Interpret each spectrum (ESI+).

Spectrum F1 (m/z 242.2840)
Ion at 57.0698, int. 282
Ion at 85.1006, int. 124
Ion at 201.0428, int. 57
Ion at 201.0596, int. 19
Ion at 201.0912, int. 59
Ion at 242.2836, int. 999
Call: Ion formula C16H36N+; adduct and structure open. Likely class: Organonitrogen compounds. Estimated probability 1.00. Retention 170 s.
Peak assignments: 57.0698 C4H9+ (C12H27N lost); 85.1006 C6H13+ (C10H23N lost); 242.2836 precursor

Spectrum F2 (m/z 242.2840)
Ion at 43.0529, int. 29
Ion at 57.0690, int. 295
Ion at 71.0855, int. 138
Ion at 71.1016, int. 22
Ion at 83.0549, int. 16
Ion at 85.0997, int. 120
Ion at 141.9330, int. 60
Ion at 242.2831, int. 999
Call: Ion formula C16H36N+; adduct and structure open. Likely class: Organonitrogen compounds. Estimated probability 1.00. Retention 231 s.
Peak assignments: 43.0529 C3H7+ (C13H29N lost); 57.0690 C4H9+ (C12H27N lost); 71.0855 C5H11+ (C11H25N lost); 85.0997 C6H13+ (C10H23N lost); 242.2831 precursor

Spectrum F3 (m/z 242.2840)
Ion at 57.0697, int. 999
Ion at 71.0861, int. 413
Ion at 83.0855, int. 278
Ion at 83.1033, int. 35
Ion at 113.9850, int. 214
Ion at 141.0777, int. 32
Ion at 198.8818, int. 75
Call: Ion formula C16H36N+; adduct and structure open. Likely class: Organonitrogen compounds. Estimated probability 1.00. Retention 170 s.
Peak assignments: 57.0697 C4H9+ (C12H27N lost); 71.0861 C5H11+ (C11H25N lost); 83.0855 C6H11+ (C10H25N lost)

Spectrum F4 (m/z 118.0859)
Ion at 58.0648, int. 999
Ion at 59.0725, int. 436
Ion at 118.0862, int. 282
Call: Ion formula C5H12NO2+; adduct and structure open. Likely class: Carboxylic acids and derivatives. Estimated probability 1.00. Retention 180 s.
Peak assignments: 58.0648 C3H8N+ (C2H4O2 lost); 118.0862 precursor

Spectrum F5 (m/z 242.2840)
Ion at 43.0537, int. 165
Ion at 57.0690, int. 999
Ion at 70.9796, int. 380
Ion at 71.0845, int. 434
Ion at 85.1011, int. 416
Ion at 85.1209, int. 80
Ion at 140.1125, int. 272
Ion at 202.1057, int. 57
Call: Ion formula C16H36N+; adduct and structure open. Likely class: Organonitrogen compounds. Estimated probability 1.00. Retention 195 s.
Peak assignments: 43.0537 C3H7+ (C13H29N lost); 57.0690 C4H9+ (C12H27N lost); 71.0845 C5H11+ (C11H25N lost); 85.1011 C6H13+ (C10H23N lost)

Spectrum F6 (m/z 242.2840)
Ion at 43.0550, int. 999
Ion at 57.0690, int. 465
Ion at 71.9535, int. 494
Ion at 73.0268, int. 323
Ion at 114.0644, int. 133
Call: Ion formula C16H36N+; adduct and structure open. Likely class: Organonitrogen compounds. Estimated probability 0.99. Retention 186 s.
Peak assignments: 43.0550 C3H7+ (C13H29N lost); 57.0690 C4H9+ (C12H27N lost)

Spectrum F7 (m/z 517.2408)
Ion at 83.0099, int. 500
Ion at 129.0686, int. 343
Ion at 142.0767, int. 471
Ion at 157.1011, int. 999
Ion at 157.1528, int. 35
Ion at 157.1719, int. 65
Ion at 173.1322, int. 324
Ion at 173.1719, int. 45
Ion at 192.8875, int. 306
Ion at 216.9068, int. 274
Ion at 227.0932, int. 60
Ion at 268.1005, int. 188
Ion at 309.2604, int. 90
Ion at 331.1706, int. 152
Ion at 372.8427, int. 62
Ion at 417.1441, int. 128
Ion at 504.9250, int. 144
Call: Ion C26H38NaO9+, likely [M+Na]+ of C26H38O9; structure open. Likely class: Prenol lipids. Another ion of the same compound would help confirm this. Estimated probability 0.90. Retention 170 s.
Peak assignments: 83.0099 C2H4NaO2+; 129.0686 C10H9+; 142.0767 C11H10+•; 157.1011 C12H13+; 173.1322 C13H17+

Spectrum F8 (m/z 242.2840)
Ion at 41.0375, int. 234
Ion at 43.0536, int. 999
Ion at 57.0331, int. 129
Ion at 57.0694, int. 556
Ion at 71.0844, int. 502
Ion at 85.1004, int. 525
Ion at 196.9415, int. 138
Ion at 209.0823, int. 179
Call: Ion formula C16H36N+; adduct and structure open. Likely class: Organonitrogen compounds. Estimated probability 1.00. Retention 220 s.
Peak assignments: 41.0375 C3H5+; 43.0536 C3H7+ (C13H29N lost); 57.0694 C4H9+ (C12H27N lost); 71.0844 C5H11+ (C11H25N lost); 85.1004 C6H13+ (C10H23N lost)

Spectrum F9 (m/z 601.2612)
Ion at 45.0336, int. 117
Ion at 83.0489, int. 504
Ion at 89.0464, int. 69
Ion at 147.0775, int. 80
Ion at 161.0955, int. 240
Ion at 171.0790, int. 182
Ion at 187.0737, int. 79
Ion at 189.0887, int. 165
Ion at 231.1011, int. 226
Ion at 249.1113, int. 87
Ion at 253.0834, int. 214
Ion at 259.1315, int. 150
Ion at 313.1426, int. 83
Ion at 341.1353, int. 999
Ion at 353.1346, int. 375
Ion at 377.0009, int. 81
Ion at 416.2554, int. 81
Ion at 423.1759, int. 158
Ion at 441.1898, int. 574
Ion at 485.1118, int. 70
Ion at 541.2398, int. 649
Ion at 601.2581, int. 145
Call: Ion C30H42NaO11+, likely [M+Na]+ of C30H42O11; structure open. Estimated probability 0.95. Retention 202 s.
Peak assignments: 45.0336 C2H5O+; 83.0489 C5H7O+; 147.0775 C8H12NaO+; 161.0955 C11H13O+; 171.0790 C12H11O+; 189.0887 C10H14NaO2+; 231.1011 C14H15O3+; 249.1113 C14H17O4+; 313.1426 C19H21O4+; 353.1346 C19H22NaO5+; 423.1759 C23H28NaO6+ (C7H14O5 lost); 541.2398 C28H38NaO9+ (C2H4O2 lost); 601.2581 precursor

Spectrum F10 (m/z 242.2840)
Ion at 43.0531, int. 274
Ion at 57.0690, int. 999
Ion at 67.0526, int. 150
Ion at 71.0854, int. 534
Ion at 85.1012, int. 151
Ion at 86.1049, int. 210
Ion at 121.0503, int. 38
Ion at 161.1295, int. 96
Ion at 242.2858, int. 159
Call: Ion formula C16H36N+; adduct and structure open. Likely class: Organonitrogen compounds. Estimated probability 1.00. Retention 229 s.
Peak assignments: 43.0531 C3H7+ (C13H29N lost); 57.0690 C4H9+ (C12H27N lost); 71.0854 C5H11+ (C11H25N lost); 85.1012 C6H13+ (C10H23N lost); 242.2858 precursor

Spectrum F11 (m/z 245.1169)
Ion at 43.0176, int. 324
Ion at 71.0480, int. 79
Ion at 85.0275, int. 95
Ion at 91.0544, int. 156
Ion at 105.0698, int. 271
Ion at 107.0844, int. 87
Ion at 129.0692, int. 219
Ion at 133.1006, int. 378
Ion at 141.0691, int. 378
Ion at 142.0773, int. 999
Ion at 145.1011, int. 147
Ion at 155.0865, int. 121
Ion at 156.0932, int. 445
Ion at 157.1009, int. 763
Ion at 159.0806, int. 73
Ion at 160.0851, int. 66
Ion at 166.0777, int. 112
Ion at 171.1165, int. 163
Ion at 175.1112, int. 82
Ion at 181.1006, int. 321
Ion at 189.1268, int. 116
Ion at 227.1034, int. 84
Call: Ion formula C15H17O3+; adduct and structure open. Estimated probability 1.00. Retention 164 s.
Peak assignments: 43.0176 C2H3O+; 71.0480 C4H7O+ (C11H10O2 lost); 85.0275 C4H5O2+ (C11H12O lost); 91.0544 C7H7+ (C8H10O3 lost); 105.0698 C8H9+ (C7H8O3 lost); 107.0844 C8H11+ (C7H6O3 lost); 129.0692 C10H9+ (C5H8O3 lost); 133.1006 C10H13+ (C5H4O3 lost); 141.0691 C11H9+ (C4H8O3 lost); 142.0773 C11H10+•; 145.1011 C11H13+ (C4H4O3 lost); 156.0932 C12H12+•; 157.1009 C12H13+ (C3H4O3 lost); 159.0806 C11H11O+ (C4H6O2 lost); 166.0777 C13H10+•; 171.1165 C13H15+ (C2H2O3 lost); 175.1112 C12H15O+ (C3H2O2 lost); 181.1006 C14H13+ (CH2O2 + H2O lost); 189.1268 C13H17O+ (C2O2 lost)

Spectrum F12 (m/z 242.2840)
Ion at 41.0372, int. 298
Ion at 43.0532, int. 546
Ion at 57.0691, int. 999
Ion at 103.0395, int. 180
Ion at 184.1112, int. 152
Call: Ion formula C16H36N+; adduct and structure open. Likely class: Organonitrogen compounds. Estimated probability 1.00. Retention 241 s.
Peak assignments: 43.0532 C3H7+ (C13H29N lost); 57.0691 C4H9+ (C12H27N lost)

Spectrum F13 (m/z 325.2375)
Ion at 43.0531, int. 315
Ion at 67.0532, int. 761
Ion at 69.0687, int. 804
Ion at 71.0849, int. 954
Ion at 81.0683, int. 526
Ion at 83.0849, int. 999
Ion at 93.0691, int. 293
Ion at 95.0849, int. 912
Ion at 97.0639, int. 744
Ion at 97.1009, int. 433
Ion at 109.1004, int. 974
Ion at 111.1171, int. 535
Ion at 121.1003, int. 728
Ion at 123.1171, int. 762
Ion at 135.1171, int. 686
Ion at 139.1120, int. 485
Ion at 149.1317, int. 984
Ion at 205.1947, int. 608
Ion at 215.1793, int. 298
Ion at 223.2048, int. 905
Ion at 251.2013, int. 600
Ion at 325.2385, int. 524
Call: Ion formula C19H33O4+; adduct and structure open. Estimated probability 0.99. Retention 226 s.
Peak assignments: 43.0531 C3H7+; 67.0532 C5H7+; 69.0687 C5H9+; 71.0849 C5H11+; 83.0849 C6H11+; 93.0691 C7H9+; 95.0849 C7H11+; 97.0639 C6H9O+; 97.1009 C7H13+; 109.1004 C8H13+; 111.1171 C8H15+; 121.1003 C9H13+; 123.1171 C9H15+; 135.1171 C10H15+ (C9H18O4 lost); 139.1120 C9H15O+ (C10H18O3 lost); 149.1317 C11H17+ (C8H16O4 lost); 205.1947 C15H25+ (C4H8O4 lost); 215.1793 C16H23+ (C3H10O4 lost); 223.2048 C15H27O+ (C4H6O3 lost); 251.2013 C16H27O2+ (C3H6O2 lost); 325.2385 precursor

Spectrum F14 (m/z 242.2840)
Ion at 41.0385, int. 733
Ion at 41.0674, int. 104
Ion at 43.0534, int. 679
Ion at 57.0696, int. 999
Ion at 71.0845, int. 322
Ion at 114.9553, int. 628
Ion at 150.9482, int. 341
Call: Ion formula C16H36N+; adduct and structure open. Likely class: Organonitrogen compounds. Estimated probability 1.00. Retention 179 s.
Peak assignments: 41.0385 C3H5+; 43.0534 C3H7+ (C13H29N lost); 57.0696 C4H9+ (C12H27N lost); 71.0845 C5H11+ (C11H25N lost)

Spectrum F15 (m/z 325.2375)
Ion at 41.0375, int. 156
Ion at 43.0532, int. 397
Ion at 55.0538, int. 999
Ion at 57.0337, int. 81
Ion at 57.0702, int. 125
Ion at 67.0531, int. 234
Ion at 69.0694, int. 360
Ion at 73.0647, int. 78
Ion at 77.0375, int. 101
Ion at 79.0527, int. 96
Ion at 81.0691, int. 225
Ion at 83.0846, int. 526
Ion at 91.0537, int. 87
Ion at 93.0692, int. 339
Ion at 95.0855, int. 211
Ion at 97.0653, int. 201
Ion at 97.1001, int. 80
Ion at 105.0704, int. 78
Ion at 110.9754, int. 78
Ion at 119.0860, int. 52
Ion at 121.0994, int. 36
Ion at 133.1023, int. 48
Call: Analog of 10-Gingerol (CCCCCCCCCC(O)CC(=O)CCc1ccc(O)c(OC)c1); mass difference -26.0157, -C2H2. Formula C19H32O4, [M+H]+. The link is tentative. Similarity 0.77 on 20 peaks. Retention 224 s.
Peak assignments: 41.0375 C3H5+; 43.0532 C3H7+; 55.0538 C4H7+; 57.0337 C3H5O+; 57.0702 C4H9+; 67.0531 C5H7+; 69.0694 C5H9+; 81.0691 C6H9+; 83.0846 C6H11+; 91.0537 C7H7+; 93.0692 C7H9+; 95.0855 C7H11+; 97.0653 C6H9O+; 97.1001 C7H13+; 105.0704 C8H9+; 119.0860 C9H11+

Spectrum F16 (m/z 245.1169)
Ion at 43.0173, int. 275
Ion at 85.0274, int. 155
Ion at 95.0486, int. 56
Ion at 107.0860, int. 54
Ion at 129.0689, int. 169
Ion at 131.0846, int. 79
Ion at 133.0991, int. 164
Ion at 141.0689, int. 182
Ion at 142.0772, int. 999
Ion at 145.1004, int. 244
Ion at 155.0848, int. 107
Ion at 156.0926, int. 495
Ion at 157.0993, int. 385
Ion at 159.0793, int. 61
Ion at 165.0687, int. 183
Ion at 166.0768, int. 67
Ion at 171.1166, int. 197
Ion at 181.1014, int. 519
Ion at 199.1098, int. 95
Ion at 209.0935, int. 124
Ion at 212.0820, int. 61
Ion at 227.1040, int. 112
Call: Ion formula C15H17O3+; adduct and structure open. Estimated probability 1.00. Retention 167 s.
Peak assignments: 43.0173 C2H3O+; 85.0274 C4H5O2+ (C11H12O lost); 95.0486 C6H7O+ (C9H10O2 lost); 107.0860 C8H11+ (C7H6O3 lost); 129.0689 C10H9+ (C5H8O3 lost); 131.0846 C10H11+ (C5H6O3 lost); 141.0689 C11H9+ (C4H8O3 lost); 142.0772 C11H10+•; 145.1004 C11H13+ (C4H4O3 lost); 155.0848 C12H11+ (C3H6O3 lost); 156.0926 C12H12+•; 159.0793 C11H11O+ (C4H6O2 lost); 165.0687 C13H9+ (C2H8O3 lost); 171.1166 C13H15+ (C2H2O3 lost); 181.1014 C14H13+ (CH2O2 + H2O lost); 199.1098 C14H15O+ (CH2O2 lost)

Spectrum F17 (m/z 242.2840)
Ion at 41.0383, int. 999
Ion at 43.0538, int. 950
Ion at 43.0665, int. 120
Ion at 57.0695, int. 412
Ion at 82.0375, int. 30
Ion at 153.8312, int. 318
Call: Ion formula C16H36N+; adduct and structure open. Likely class: Organonitrogen compounds. Estimated probability 1.00. Retention 198 s.
Peak assignments: 41.0383 C3H5+; 43.0538 C3H7+ (C13H29N lost); 57.0695 C4H9+ (C12H27N lost)

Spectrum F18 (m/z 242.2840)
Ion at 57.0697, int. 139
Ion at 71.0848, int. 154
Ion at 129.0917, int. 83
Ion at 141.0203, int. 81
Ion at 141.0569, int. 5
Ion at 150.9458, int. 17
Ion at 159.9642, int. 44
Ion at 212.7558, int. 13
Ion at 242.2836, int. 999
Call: Ion formula C16H36N+; adduct and structure open. Likely class: Organonitrogen compounds. Estimated probability 1.00. Retention 181 s.
Peak assignments: 57.0697 C4H9+ (C12H27N lost); 71.0848 C5H11+ (C11H25N lost); 242.2836 precursor

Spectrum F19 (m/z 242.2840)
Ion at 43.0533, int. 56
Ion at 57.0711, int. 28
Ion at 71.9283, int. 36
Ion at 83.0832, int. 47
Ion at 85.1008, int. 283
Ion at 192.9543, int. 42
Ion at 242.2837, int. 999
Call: Ion formula C16H36N+; adduct and structure open. Likely class: Organonitrogen compounds. Estimated probability 1.00. Retention 221 s.
Peak assignments: 43.0533 C3H7+ (C13H29N lost); 85.1008 C6H13+ (C10H23N lost); 242.2837 precursor

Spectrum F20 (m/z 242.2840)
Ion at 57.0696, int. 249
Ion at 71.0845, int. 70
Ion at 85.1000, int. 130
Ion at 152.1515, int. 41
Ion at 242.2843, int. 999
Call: Ion formula C16H36N+; adduct and structure open. Likely class: Organonitrogen compounds. Estimated probability 1.00. Retention 229 s.
Peak assignments: 57.0696 C4H9+ (C12H27N lost); 71.0845 C5H11+ (C11H25N lost); 85.1000 C6H13+ (C10H23N lost); 242.2843 precursor

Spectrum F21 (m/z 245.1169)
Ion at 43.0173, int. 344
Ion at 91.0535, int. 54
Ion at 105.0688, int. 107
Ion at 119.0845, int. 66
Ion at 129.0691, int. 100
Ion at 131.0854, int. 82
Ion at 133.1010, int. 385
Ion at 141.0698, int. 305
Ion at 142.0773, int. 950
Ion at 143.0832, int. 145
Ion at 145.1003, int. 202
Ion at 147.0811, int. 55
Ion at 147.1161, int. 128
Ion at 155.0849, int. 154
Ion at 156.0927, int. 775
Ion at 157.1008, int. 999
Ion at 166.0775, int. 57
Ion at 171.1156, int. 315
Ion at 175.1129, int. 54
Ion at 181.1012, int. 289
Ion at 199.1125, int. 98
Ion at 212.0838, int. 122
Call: Ion formula C15H17O3+; adduct and structure open. Estimated probability 1.00. Retention 165 s.
Peak assignments: 43.0173 C2H3O+; 91.0535 C7H7+ (C8H10O3 lost); 105.0688 C8H9+ (C7H8O3 lost); 119.0845 C9H11+ (C6H6O3 lost); 129.0691 C10H9+ (C5H8O3 lost); 131.0854 C10H11+ (C5H6O3 lost); 133.1010 C10H13+ (C5H4O3 lost); 141.0698 C11H9+ (C4H8O3 lost); 142.0773 C11H10+•; 145.1003 C11H13+ (C4H4O3 lost); 147.0811 C10H11O+ (C5H6O2 lost); 147.1161 C11H15+ (C4H2O3 lost); 155.0849 C12H11+ (C3H6O3 lost); 156.0927 C12H12+•; 157.1008 C12H13+ (C3H4O3 lost); 171.1156 C13H15+ (C2H2O3 lost); 181.1012 C14H13+ (CH2O2 + H2O lost); 199.1125 C14H15O+ (CH2O2 lost); 212.0838 C14H12O2+•

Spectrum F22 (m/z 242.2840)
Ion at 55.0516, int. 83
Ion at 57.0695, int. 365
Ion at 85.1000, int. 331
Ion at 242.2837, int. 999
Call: Ion formula C16H36N+; adduct and structure open. Likely class: Organonitrogen compounds. Estimated probability 1.00. Retention 219 s.
Peak assignments: 57.0695 C4H9+ (C12H27N lost); 85.1000 C6H13+ (C10H23N lost); 242.2837 precursor

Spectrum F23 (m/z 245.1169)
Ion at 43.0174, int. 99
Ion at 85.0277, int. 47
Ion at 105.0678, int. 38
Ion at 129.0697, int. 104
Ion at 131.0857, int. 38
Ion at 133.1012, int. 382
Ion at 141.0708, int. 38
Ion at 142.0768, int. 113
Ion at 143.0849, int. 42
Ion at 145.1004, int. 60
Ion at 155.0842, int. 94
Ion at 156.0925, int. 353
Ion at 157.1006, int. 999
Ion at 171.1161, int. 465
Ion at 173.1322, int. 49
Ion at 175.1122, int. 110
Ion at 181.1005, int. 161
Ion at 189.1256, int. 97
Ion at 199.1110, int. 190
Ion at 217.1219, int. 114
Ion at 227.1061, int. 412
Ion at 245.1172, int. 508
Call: Ion formula C15H17O3+; adduct and structure open. Estimated probability 1.00. Retention 165 s.
Peak assignments: 43.0174 C2H3O+; 85.0277 C4H5O2+ (C11H12O lost); 129.0697 C10H9+ (C5H8O3 lost); 133.1012 C10H13+ (C5H4O3 lost); 142.0768 C11H10+•; 143.0849 C11H11+ (C4H6O3 lost); 145.1004 C11H13+ (C4H4O3 lost); 155.0842 C12H11+ (C3H6O3 lost); 156.0925 C12H12+•; 157.1006 C12H13+ (C3H4O3 lost); 171.1161 C13H15+ (C2H2O3 lost); 173.1322 C13H17+ (C2O3 lost); 175.1122 C12H15O+ (C3H2O2 lost); 181.1005 C14H13+ (CH2O2 + H2O lost); 189.1256 C13H17O+ (C2O2 lost); 199.1110 C14H15O+ (CH2O2 lost); 217.1219 C14H17O2+ (CO lost); 227.1061 C15H15O2+ (H2O lost); 245.1172 precursor

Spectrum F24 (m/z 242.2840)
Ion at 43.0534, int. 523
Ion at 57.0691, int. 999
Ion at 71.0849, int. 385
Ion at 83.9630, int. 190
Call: Ion formula C16H36N+; adduct and structure open. Likely class: Organonitrogen compounds. Estimated probability 1.00. Retention 188 s.
Peak assignments: 43.0534 C3H7+ (C13H29N lost); 57.0691 C4H9+ (C12H27N lost); 71.0849 C5H11+ (C11H25N lost)

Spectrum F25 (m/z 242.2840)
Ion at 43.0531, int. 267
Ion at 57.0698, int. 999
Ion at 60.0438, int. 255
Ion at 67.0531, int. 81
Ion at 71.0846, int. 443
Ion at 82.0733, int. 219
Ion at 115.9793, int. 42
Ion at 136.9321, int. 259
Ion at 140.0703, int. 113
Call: Ion formula C16H36N+; adduct and structure open. Likely class: Organonitrogen compounds. Estimated probability 1.00. Retention 182 s.
Peak assignments: 43.0531 C3H7+ (C13H29N lost); 57.0698 C4H9+ (C12H27N lost); 71.0846 C5H11+ (C11H25N lost)

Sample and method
Source: Thapsia garganica
Preparation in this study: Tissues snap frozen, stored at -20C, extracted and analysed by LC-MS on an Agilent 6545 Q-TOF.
Dataset: Thapsia Chemical Defense
MassIVE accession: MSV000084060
